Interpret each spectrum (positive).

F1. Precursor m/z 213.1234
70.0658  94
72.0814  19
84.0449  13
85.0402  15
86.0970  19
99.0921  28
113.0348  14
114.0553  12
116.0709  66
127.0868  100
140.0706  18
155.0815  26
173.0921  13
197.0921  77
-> Composition C10H17N2O3+; not identified further. Likely class: Carboxylic acids and derivatives. Observed at 357 s.
Peak formulas, by exact mass: 197.0921 C9H13N2O3+ (loss of CH4) | 173.0921 C7H13N2O3+ (loss of C3H4) | 155.0815 C7H11N2O2+ (loss of C3H6O) | 140.0706 C7H10NO2+ (loss of C3H7NO) | 127.0868 C6H11N2O+ (loss of C4H6O2) | 116.0709 C5H10NO2+ (loss of C5H7NO) | 114.0553 C5H8NO2+ (loss of C5H9NO) | 113.0348 C4H5N2O2+ (loss of C6H12O) | 99.0921 C5H11N2+ (loss of C5H6O3) | 86.0970 C5H12N+ (loss of C5H5NO3) | 85.0402 C3H5N2O+ (loss of C7H12O2) | 84.0449 C4H6NO+ (loss of C6H11NO2) | 72.0814 C4H10N+ (loss of C6H7NO3) | 70.0658 C4H8N+ (loss of C6H9NO3)

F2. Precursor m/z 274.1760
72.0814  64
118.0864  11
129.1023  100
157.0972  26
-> Likely formula C12H23N3O4 ([M+H]+, ion C12H24N3O4+). Observed at 311 s.
Structure candidates for C12H23N3O4 [M+H]+, most likely first: Gly-Val-Val, CC(C)C(NC(=O)C(NC(=O)CN)C(C)C)C(=O)O (45%) | Val-Gly-Val, CC(C)C(N)C(=O)NCC(=O)NC(C(=O)O)C(C)C (5%) | none of these (50%)
Peak formulas, by exact mass: 157.0972 C7H13N2O2+ (loss of C5H11NO2) | 129.1023 C6H13N2O+ (loss of C6H11NO3) | 118.0864 C5H12NO2+ (loss of C7H12N2O2) | 72.0814 C4H10N+

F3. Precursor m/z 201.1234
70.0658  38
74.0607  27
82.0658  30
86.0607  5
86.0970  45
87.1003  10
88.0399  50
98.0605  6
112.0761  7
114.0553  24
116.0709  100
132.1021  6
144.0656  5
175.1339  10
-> Composition C9H17N2O3+; not identified further. Observed at 334 s.
Peak formulas, by exact mass: 144.0656 C6H10NO3+ (loss of C3H7N) | 132.1021 C6H14NO2+ (loss of C3H3NO) | 116.0709 C5H10NO2+ (loss of C4H7NO) | 114.0553 C5H8NO2+ (loss of C4H9NO) | 112.0761 C6H10NO+ (loss of C3H7NO2) | 98.0605 C5H8NO+ (loss of C4H9NO2) | 88.0399 C3H6NO2+ (loss of C6H11NO) | 86.0970 C5H12N+ (loss of C4H5NO3) | 86.0607 C4H8NO+ (loss of C5H9NO2) | 82.0658 C5H8N+ (loss of C4H9NO3) | 74.0607 C3H8NO+ (loss of C6H9NO2) | 70.0658 C4H8N+ (loss of C5H9NO3)

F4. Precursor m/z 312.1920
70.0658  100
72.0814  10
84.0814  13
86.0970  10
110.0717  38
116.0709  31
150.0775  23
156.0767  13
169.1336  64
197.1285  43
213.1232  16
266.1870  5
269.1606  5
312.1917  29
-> Likely formula C15H25N3O4 ([M+H]+, ion C15H26N3O4+). Observed at 364 s.
Structure candidates for C15H25N3O4 [M+H]+, most likely first: Pro-Val-Pro, CC(C)C(NC(=O)C1CCCN1)C(=O)N1CCCC1C(=O)O (30%) | Val-pro-pro, CC(C)C(N)C(=O)N1CCCC1C(=O)N1CCCC1C(=O)O (12%) | none of these (58%)
Peak formulas, by exact mass: 312.1917 precursor | 266.1870 C14H24N3O2+ (loss of CH2O2) | 213.1232 C10H17N2O3+ (loss of C5H9NO) | 197.1285 C10H17N2O2+ (loss of C5H9NO2) | 169.1336 C9H17N2O+ (loss of C6H9NO3) | 156.0767 C6H10N3O2+ (loss of C9H16O2) | 116.0709 C5H10NO2+ (loss of C10H16N2O2) | 110.0717 C5H8N3+ | 86.0970 C5H12N+ | 84.0814 C5H10N+ | 72.0814 C4H10N+ | 70.0658 C4H8N+

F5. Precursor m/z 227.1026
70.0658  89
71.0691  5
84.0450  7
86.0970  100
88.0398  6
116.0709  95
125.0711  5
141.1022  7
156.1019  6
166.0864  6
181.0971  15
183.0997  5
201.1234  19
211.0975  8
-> Composition C10H15N2O4+; not identified further. Likely class: Carboxylic acids and derivatives. Observed at 314 s.
Peak formulas, by exact mass: 181.0971 C9H13N2O2+ (loss of CH2O2) | 166.0864 C9H12NO2+ (loss of CH3NO2) | 156.1019 C8H14NO2+ (loss of C2HNO2) | 141.1022 C7H13N2O+ (loss of C3H2O3) | 125.0711 C6H9N2O+ (loss of C4H6O3) | 116.0709 C5H10NO2+ (loss of C5H5NO2) | 88.0398 C3H6NO2+ (loss of C7H9NO2) | 86.0970 C5H12N+ (loss of C5H3NO4) | 84.0450 C4H6NO+ (loss of C6H9NO3) | 70.0658 C4H8N+ (loss of C6H7NO4)

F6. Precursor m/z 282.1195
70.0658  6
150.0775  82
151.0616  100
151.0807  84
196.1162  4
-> Composition C11H16N5O4+; not identified further. Likely class: Purine nucleosides. Observed at 376 s.
Peak formulas, by exact mass: 151.0616 C6H7N4O+ (loss of C5H9NO3) | 150.0775 C6H8N5+ (loss of C5H8O4) | 70.0658 C4H8N+

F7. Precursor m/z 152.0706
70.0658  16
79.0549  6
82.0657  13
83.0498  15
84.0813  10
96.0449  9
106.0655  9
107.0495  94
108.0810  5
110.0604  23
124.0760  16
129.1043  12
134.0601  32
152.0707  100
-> Composition C8H10NO2+; not identified further. Observed at 443 s.
Peak formulas, by exact mass: 152.0707 precursor | 134.0601 C8H8NO+ (loss of H2O) | 124.0760 C7H10NO+ (loss of CO) | 110.0604 C6H8NO+ (loss of C2H2O) | 108.0810 C7H10N+ (loss of CO2) | 107.0495 C7H7O+ (loss of CH3NO) | 106.0655 C7H8N+ (loss of CH2O2) | 96.0449 C5H6NO+ (loss of C3H4O) | 83.0498 C5H7O+ (loss of C3H3NO) | 82.0657 C5H8N+ (loss of C3H2O2) | 79.0549 C6H7+ (loss of C2H3NO2) | 70.0658 C4H8N+ (loss of C4H2O2)

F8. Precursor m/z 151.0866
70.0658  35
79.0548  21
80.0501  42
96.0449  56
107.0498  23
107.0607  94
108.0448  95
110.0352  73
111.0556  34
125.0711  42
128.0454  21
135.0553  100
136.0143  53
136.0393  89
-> Composition C8H11N2O+; not identified further. Observed at 326 s.
Peak formulas, by exact mass: 135.0553 C7H7N2O+ (loss of CH4) | 125.0711 C6H9N2O+ (loss of C2H2) | 111.0556 C5H7N2O+ (loss of C3H4) | 108.0448 C6H6NO+ (loss of C2H5N) | 107.0607 C6H7N2+ (loss of C2H4O) | 107.0498 C7H7O+ (loss of CH4N2) | 96.0449 C5H6NO+ (loss of C3H5N) | 80.0501 C5H6N+ (loss of C3H5NO) | 79.0548 C6H7+ (loss of C2H4N2O) | 70.0658 C4H8N+ (loss of C4H3NO)

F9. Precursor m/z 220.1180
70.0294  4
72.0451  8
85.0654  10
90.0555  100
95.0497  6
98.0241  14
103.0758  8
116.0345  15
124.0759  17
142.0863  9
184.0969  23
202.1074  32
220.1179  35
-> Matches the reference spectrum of pantothenic acid. Formula C9H17NO5, ion [M+H]+, structure CC(C)(CO)C(O)C(=O)NCCC(=O)O. Compound class: Organic oxygen compounds / Organooxygen compounds. Observed at 409 s.
Peak formulas, by exact mass: 220.1179 precursor | 202.1074 C9H16NO4+ (loss of H2O) | 184.0969 C9H14NO3+ (loss of 2 H2O) | 142.0863 C7H12NO2+ (loss of C2H6O3) | 124.0759 C7H10NO+ (loss of C2H8O4) | 116.0345 C4H6NO3+ (piece *C(=O)NCCC(=O)O) | 103.0758 C5H11O2+ (piece *C(O)C(C)(C)CO) | 98.0241 C4H4NO2+ (loss of C5H14O3) | 95.0497 C6H7O+ (loss of C3H11NO4) | 90.0555 C3H8NO2+ (loss of C6H10O3) | 85.0654 C5H9O+ (loss of C4H9NO4) | 72.0451 C3H6NO+ (loss of C6H12O4) | 70.0294 C3H4NO+ (loss of C6H14O4)

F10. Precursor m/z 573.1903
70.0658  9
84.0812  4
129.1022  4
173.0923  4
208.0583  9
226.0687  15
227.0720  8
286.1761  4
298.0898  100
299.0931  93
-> No annotation. Observed at 347 s.

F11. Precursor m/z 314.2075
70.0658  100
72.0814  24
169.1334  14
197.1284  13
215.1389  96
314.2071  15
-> Likely formula C15H27N3O4 ([M+H]+, ion C15H28N3O4+). Likely class: Carboxylic acids and derivatives. Observed at 443 s.
Structure candidates for C15H27N3O4 [M+H]+, most likely first: Val-Pro-Val, CC(C)C(N)C(=O)N1CCCC1C(=O)NC(C(=O)O)C(C)C (22%) | Pro-Val-Val, CC(C)C(NC(=O)C(NC(=O)C1CCCN1)C(C)C)C(=O)O (8%) | Val-Val-Pro, CC(C)C(N)C(=O)NC(C(=O)N1CCCC1C(=O)O)C(C)C (6%) | none of these (64%)
Peak formulas, by exact mass: 314.2071 precursor | 215.1389 C10H19N2O3+ (loss of C5H9NO) | 197.1284 C10H17N2O2+ (loss of C5H11NO2) | 169.1334 C9H17N2O+ (loss of C6H11NO3) | 72.0814 C4H10N+ | 70.0658 C4H8N+

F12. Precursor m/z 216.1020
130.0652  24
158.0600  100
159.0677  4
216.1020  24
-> Likely formula C13H13NO2 ([M+H]+, ion C13H14NO2+). Observed at 420 s.
Peak formulas, by exact mass: 216.1020 precursor | 158.0600 C10H8NO+ (loss of C3H6O) | 130.0652 C9H8N+ (loss of C4H6O2)

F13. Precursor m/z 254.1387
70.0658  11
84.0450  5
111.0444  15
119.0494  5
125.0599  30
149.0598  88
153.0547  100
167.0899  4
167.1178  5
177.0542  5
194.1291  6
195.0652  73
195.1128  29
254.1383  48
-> Composition C13H20NO4+; not identified further. Observed at 318 s.
Peak formulas, by exact mass: 254.1383 precursor | 195.0652 C10H11O4+ (loss of C3H9N) | 177.0542 C10H9O3+ (loss of C3H11NO) | 153.0547 C8H9O3+ (loss of C5H11NO) | 149.0598 C9H9O2+ (loss of C4H11NO2) | 125.0599 C7H9O2+ (loss of C6H11NO2) | 119.0494 C8H7O+ (loss of C5H13NO3) | 111.0444 C6H7O2+ (loss of C7H13NO2) | 84.0450 C4H6NO+ (loss of C9H14O3) | 70.0658 C4H8N+ (loss of C9H12O4)

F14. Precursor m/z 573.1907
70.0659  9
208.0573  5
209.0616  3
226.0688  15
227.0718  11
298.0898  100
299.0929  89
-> Unassigned. Observed at 356 s.

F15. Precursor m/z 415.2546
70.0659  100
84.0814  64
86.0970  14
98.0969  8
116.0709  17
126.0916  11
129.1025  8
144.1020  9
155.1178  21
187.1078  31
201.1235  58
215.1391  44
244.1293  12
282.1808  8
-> Likely formula C19H34N4O6 ([M+H]+, ion C19H35N4O6+). Observed at 365 s.
Peak formulas, by exact mass: 282.1808 C14H24N3O3+ (loss of C5H11NO3) | 244.1293 C10H18N3O4+ (loss of C9H17NO2) | 215.1391 C10H19N2O3+ | 201.1235 C9H17N2O3+ | 187.1078 C8H15N2O3+ | 155.1178 C8H15N2O+ | 144.1020 C7H14NO2+ | 129.1025 C6H13N2O+ | 126.0916 C7H12NO+ | 116.0709 C5H10NO2+ | 98.0969 C6H12N+ | 86.0970 C5H12N+ | 84.0814 C5H10N+ | 70.0659 C4H8N+

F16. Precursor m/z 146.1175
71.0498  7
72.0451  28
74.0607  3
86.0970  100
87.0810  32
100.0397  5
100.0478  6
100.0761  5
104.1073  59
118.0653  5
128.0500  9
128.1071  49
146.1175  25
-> Composition C7H16NO2+; not identified further. Observed at 379 s.
Peak formulas, by exact mass: 146.1175 precursor | 128.1071 C7H14NO+ (loss of H2O) | 104.1073 C5H14NO+ (loss of C2H2O) | 100.0761 C5H10NO+ (loss of C2H6O) | 87.0810 C5H11O+ (loss of C2H5NO) | 86.0970 C5H12N+ (loss of C2H4O2) | 72.0451 C3H6NO+ (loss of C4H10O) | 71.0498 C4H7O+ (loss of C3H9NO)

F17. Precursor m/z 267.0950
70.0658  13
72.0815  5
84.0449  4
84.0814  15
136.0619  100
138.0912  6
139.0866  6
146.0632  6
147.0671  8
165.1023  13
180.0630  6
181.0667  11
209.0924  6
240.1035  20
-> Composition C10H16N2NaO5+; not identified further. Another ion of the same compound would help confirm this. Observed at 314 s.
Peak formulas, by exact mass: 209.0924 C10H13N2O3+ (loss of H3NaO2) | 180.0630 C7H11NNaO3+ (loss of C3H5NO2) | 165.1023 C9H13N2O+ (loss of CH3NaO4) | 139.0866 C7H11N2O+ (loss of C3H5NaO4) | 138.0912 C8H12NO+ (loss of C2H4NNaO4) | 84.0814 C5H10N+ (loss of C5H6NNaO5) | 72.0815 C4H10N+ (loss of C6H6NNaO5) | 70.0658 C4H8N+ (loss of C6H8NNaO5)

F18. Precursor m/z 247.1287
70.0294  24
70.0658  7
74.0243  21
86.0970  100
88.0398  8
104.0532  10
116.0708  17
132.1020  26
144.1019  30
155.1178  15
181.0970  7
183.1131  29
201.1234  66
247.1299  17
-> Likely formula C10H18N2O5 ([M+H]+, ion C10H19N2O5+). Observed at 381 s.
Structure candidates for C10H18N2O5 [M+H]+, most likely first: beta-Aspartylleucine, CC(C)CC(NC(=O)CC(N)C(=O)O)C(=O)O (12%) | Asp-Ile, CCC(C)C(NC(=O)C(N)CC(=O)O)C(=O)O (3%) | none of these (85%)
Peak formulas, by exact mass: 247.1299 precursor | 201.1234 C9H17N2O3+ (loss of CH2O2) | 183.1131 C9H15N2O2+ (loss of CH2O2 + H2O) | 181.0970 C9H13N2O2+ (loss of CH6O3) | 155.1178 C8H15N2O+ (loss of C2H4O4) | 144.1019 C7H14NO2+ (loss of C3H5NO3) | 132.1020 C6H14NO2+ (loss of C4H5NO3) | 116.0708 C5H10NO2+ (loss of C5H9NO3) | 88.0398 C3H6NO2+ (loss of C7H13NO3) | 86.0970 C5H12N+ (loss of C5H7NO5) | 74.0243 C2H4NO2+ (loss of C8H15NO3) | 70.0658 C4H8N+ (loss of C6H11NO5) | 70.0294 C3H4NO+ (loss of C7H15NO4)

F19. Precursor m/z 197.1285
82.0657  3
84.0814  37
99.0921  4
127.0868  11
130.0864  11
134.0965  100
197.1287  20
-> Composition C10H17N2O2+; not identified further. Likely class: Carboxylic acids and derivatives. Observed at 419 s.
Peak formulas, by exact mass: 197.1287 precursor | 134.0965 C9H12N+ (loss of CH5NO2) | 130.0864 C6H12NO2+ (loss of C4H5N) | 127.0868 C6H11N2O+ (loss of C4H6O) | 99.0921 C5H11N2+ (loss of C5H6O2) | 84.0814 C5H10N+ (loss of C5H7NO2)

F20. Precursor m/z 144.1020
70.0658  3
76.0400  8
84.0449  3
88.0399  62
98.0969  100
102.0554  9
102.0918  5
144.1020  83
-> Composition C7H14NO2+; not identified further. Likely class: Carboxylic acids and derivatives. Observed at 437 s.
Peak formulas, by exact mass: 144.1020 precursor | 102.0918 C5H12NO+ (loss of C2H2O) | 102.0554 C4H8NO2+ (loss of C3H6) | 98.0969 C6H12N+ (loss of CH2O2) | 88.0399 C3H6NO2+ (loss of C4H8) | 76.0400 C2H6NO2+ (loss of C5H8)

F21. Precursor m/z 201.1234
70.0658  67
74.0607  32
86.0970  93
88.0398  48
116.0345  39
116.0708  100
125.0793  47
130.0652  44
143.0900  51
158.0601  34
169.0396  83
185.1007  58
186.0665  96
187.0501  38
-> Composition C9H17N2O3+; not identified further. Likely class: Carboxylic acids and derivatives. Observed at 371 s.
Peak formulas, by exact mass: 130.0652 C9H8N+ (loss of H9NO3) | 116.0708 C5H10NO2+ (loss of C4H7NO) | 116.0345 C4H6NO3+ (loss of C5H11N) | 88.0398 C3H6NO2+ (loss of C6H11NO) | 86.0970 C5H12N+ (loss of C4H5NO3) | 74.0607 C3H8NO+ (loss of C6H9NO2) | 70.0658 C4H8N+ (loss of C5H9NO3)

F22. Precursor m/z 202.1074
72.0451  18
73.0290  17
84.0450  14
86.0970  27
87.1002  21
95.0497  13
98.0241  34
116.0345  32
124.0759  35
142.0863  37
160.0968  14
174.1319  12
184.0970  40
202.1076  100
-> Composition C9H16NO4+; not identified further. Likely class: Organooxygen compounds. Observed at 370 s.
Peak formulas, by exact mass: 202.1076 precursor | 184.0970 C9H14NO3+ (loss of H2O) | 160.0968 C7H14NO3+ (loss of C2H2O) | 142.0863 C7H12NO2+ (loss of C2H4O2) | 124.0759 C7H10NO+ (loss of C2H6O3) | 116.0345 C4H6NO3+ (loss of C5H10O) | 98.0241 C4H4NO2+ (loss of C5H12O2) | 95.0497 C6H7O+ (loss of C3H9NO3) | 86.0970 C5H12N+ (loss of C4H4O4) | 84.0450 C4H6NO+ (loss of C5H10O3) | 73.0290 C3H5O2+ (loss of C6H11NO2) | 72.0451 C3H6NO+ (loss of C6H10O3)

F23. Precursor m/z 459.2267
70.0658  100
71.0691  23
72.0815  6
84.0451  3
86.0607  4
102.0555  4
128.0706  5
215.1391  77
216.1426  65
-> No annotation. Observed at 331 s.

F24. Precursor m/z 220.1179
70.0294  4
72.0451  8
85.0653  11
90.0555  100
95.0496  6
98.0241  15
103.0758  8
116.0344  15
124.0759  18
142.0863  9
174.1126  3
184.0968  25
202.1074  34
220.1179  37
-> [M+H]+, C9H17NO5, CC(C)(CO)C(O)C(=O)NCCC(=O)O, pantothenic acid [level 2]. Class: Organooxygen compounds. Observed at 369 s.
Peak formulas, by exact mass: 220.1179 precursor | 202.1074 C9H16NO4+ (loss of H2O) | 184.0968 C9H14NO3+ (loss of 2 H2O) | 174.1126 C8H16NO3+ (loss of CH2O2) | 142.0863 C7H12NO2+ (loss of C2H6O3) | 124.0759 C7H10NO+ (loss of C2H8O4) | 116.0344 C4H6NO3+ (piece *C(=O)NCCC(=O)O) | 103.0758 C5H11O2+ (piece *C(O)C(C)(C)CO) | 98.0241 C4H4NO2+ (loss of C5H14O3) | 95.0496 C6H7O+ (loss of C3H11NO4) | 90.0555 C3H8NO2+ (loss of C6H10O3) | 85.0653 C5H9O+ (loss of C4H9NO4) | 72.0451 C3H6NO+ (loss of C6H12O4) | 70.0294 C3H4NO+ (loss of C6H14O4)

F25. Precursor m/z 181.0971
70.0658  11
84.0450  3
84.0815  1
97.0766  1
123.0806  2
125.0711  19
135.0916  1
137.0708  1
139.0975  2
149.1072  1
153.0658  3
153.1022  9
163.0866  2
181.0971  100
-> Composition C9H13N2O2+; not identified further. Observed at 373 s.
Peak formulas, by exact mass: 181.0971 precursor | 163.0866 C9H11N2O+ (loss of H2O) | 153.1022 C8H13N2O+ (loss of CO) | 153.0658 C7H9N2O2+ (loss of C2H4) | 137.0708 C7H9N2O+ (loss of C2H4O) | 135.0916 C8H11N2+ (loss of CH2O2) | 125.0711 C6H9N2O+ (loss of C3H4O) | 123.0806 C8H11O+ (loss of CH2N2O) | 97.0766 C5H9N2+ (loss of C4H4O2) | 84.0815 C5H10N+ (loss of C4H3NO2) | 84.0450 C4H6NO+ (loss of C5H7NO) | 70.0658 C4H8N+ (loss of C5H5NO2)

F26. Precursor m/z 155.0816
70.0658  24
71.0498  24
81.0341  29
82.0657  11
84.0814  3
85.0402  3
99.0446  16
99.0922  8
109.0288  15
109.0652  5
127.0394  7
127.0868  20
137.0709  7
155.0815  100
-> Composition C7H11N2O2+; not identified further. Observed at 388 s.
Structure candidates for C7H10N2O2 [M+H]+, most likely first: Cyclo-prolylglycine, O=C1NCC(=O)N2CCCC12 (7%) | 3-prop-2-enylpiperazine-2,5-dione, C=CCC1NC(=O)CNC1=O (6%) | 6,7,8,8a-tetrahydro-4H-pyrrolo[1,2-a]pyrazine-1,3-dione, O=C1CN2CCCC2C(=O)N1 (3%) | none of these (84%)
Peak formulas, by exact mass: 155.0815 precursor | 137.0709 C7H9N2O+ (loss of H2O) | 127.0868 C6H11N2O+ (loss of CO) | 109.0288 C6H5O2+ (loss of CH6N2) | 99.0922 C5H11N2+ (loss of C2O2) | 99.0446 C5H7O2+ (loss of C2H4N2) | 85.0402 C3H5N2O+ (loss of C4H6O) | 84.0814 C5H10N+ (loss of C2HNO2) | 82.0657 C5H8N+ (loss of C2H3NO2) | 81.0341 C5H5O+ (loss of C2H6N2O) | 71.0498 C4H7O+ (loss of C3H4N2O) | 70.0658 C4H8N+ (loss of C3H3NO2)

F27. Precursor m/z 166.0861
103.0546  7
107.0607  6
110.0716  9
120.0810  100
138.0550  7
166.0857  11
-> Composition C9H12NO2+; not identified further. Likely class: Carboxylic acids and derivatives. Observed at 428 s.
Peak formulas, by exact mass: 166.0857 precursor | 138.0550 C7H8NO2+ (loss of C2H4) | 120.0810 C8H10N+ (loss of CH2O2) | 103.0546 C8H7+ (loss of CH5NO2)

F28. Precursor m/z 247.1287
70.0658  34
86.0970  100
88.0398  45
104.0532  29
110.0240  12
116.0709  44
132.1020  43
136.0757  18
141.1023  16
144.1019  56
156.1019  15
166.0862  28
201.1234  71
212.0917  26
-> C10H18N2O5, [M+H]+: aspartylleucine or an isomer (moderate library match). C(=O)(NC(CC(C)C)C(=O)O)C(N)CC(=O)O. Belongs to Carboxylic acids and derivatives. Observed at 311 s.
Peak formulas, by exact mass: 212.0917 C10H14NO4+ (loss of H2O + NH3) | 201.1234 C9H17N2O3+ (loss of CH2O2) | 166.0862 C9H12NO2+ (loss of CH7NO3) | 156.1019 C8H14NO2+ (loss of C2H5NO3) | 141.1023 C7H13N2O+ (loss of C3H6O4) | 132.1020 C6H14NO2+ (loss of C4H5NO3) | 116.0709 C5H10NO2+ (loss of C5H9NO3) | 110.0240 C5H4NO2+ (loss of C5H15NO3) | 88.0398 C3H6NO2+ (loss of C7H13NO3) | 86.0970 C5H12N+ (loss of C5H7NO5) | 70.0658 C4H8N+ (loss of C6H11NO5)

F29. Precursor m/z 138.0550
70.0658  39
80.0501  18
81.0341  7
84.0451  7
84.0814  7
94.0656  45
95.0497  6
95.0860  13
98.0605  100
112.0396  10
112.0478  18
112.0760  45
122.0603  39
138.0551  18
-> Composition C7H8NO2+; not identified further. Observed at 325 s.
Peak formulas, by exact mass: 138.0551 precursor | 112.0396 C5H6NO2+ (loss of C2H2) | 95.0497 C6H7O+ (loss of HNCO) | 94.0656 C6H8N+ (loss of CO2) | 84.0451 C4H6NO+ (loss of C3H2O) | 81.0341 C5H5O+ (loss of C2H3NO) | 80.0501 C5H6N+ (loss of C2H2O2)

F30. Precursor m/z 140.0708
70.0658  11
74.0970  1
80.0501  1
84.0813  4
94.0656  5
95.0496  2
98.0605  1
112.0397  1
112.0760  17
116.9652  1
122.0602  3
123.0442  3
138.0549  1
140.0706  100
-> Composition C7H10NO2+; not identified further. Observed at 377 s.
Peak formulas, by exact mass: 140.0706 precursor | 123.0442 C7H7O2+ (loss of NH3) | 122.0602 C7H8NO+ (loss of H2O) | 112.0760 C6H10NO+ (loss of CO) | 112.0397 C5H6NO2+ (loss of C2H4) | 98.0605 C5H8NO+ (loss of C2H2O) | 95.0496 C6H7O+ (loss of CH3NO) | 94.0656 C6H8N+ (loss of CH2O2) | 84.0813 C5H10N+ (loss of C2O2) | 80.0501 C5H6N+ (loss of C2H4O2) | 70.0658 C4H8N+ (loss of C3H2O2)

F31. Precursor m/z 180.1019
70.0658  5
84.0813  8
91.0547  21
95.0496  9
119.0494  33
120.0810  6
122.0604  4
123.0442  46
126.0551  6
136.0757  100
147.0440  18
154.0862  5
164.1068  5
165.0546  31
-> Composition C10H14NO2+; not identified further. Observed at 445 s.
Peak formulas, by exact mass: 154.0862 C8H12NO2+ (loss of C2H2) | 136.0757 C8H10NO+ (loss of C2H4O) | 126.0551 C6H8NO2+ (loss of C4H6) | 123.0442 C7H7O2+ (loss of C3H7N) | 120.0810 C8H10N+ (loss of C2H4O2) | 119.0494 C8H7O+ (loss of C2H7NO) | 95.0496 C6H7O+ (loss of C4H7NO) | 91.0547 C7H7+ (loss of C3H7NO2) | 84.0813 C5H10N+ (loss of C5H4O2) | 70.0658 C4H8N+ (loss of C6H6O2)

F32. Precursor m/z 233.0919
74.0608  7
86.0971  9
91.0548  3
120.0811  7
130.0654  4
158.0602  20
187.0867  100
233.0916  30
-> Likely formula C12H12N2O3 ([M+H]+, ion C12H13N2O3+). Observed at 328 s.
Structure candidates for C12H12N2O3 [M+H]+, most likely first: 2-oxospiro[1H-indole-3,4'-pyrrolidine]-2'-carboxylic acid, O=C(O)C1CC2(CN1)C(=O)Nc1ccccc12 (46%) | O=C(O)C1CCC2Nc3ccccc3C(=O)N21 (23%) | none of these (31%)
Peak formulas, by exact mass: 233.0916 precursor | 187.0867 C11H11N2O+ (loss of CH2O2) | 158.0602 C10H8NO+ (loss of C2H5NO2) | 120.0811 C8H10N+ (loss of C4H3NO3) | 74.0608 C3H8NO+ (loss of C9H5NO2)

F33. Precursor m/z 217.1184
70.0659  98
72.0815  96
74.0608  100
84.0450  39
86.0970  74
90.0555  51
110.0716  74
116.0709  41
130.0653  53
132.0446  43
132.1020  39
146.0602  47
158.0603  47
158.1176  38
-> Likely formula C9H16N2O4 ([M+H]+, ion C9H17N2O4+). Likely class: Carboxylic acids and derivatives. Observed at 383 s.
Peak formulas, by exact mass: 158.1176 C8H16NO2+ (loss of CHNO2) | 146.0602 C9H8NO+ (loss of H9NO3) | 132.1020 C6H14NO2+ (loss of C3H3NO2) | 132.0446 C8H6NO+ (loss of CH11NO3) | 116.0709 C5H10NO2+ (loss of C4H7NO2) | 90.0555 C3H8NO2+ (loss of C6H9NO2) | 86.0970 C5H12N+ (loss of C4H5NO4) | 84.0450 C4H6NO+ (loss of C5H11NO3) | 74.0608 C3H8NO+ (loss of C6H9NO3) | 72.0815 C4H10N+ (loss of C5H7NO4) | 70.0659 C4H8N+ (loss of C5H9NO4)

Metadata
Study organism: Streptomyces
Instrument: Q Exactive
Sample: genotype: wild type; extract: methanol; medium: SY
Study: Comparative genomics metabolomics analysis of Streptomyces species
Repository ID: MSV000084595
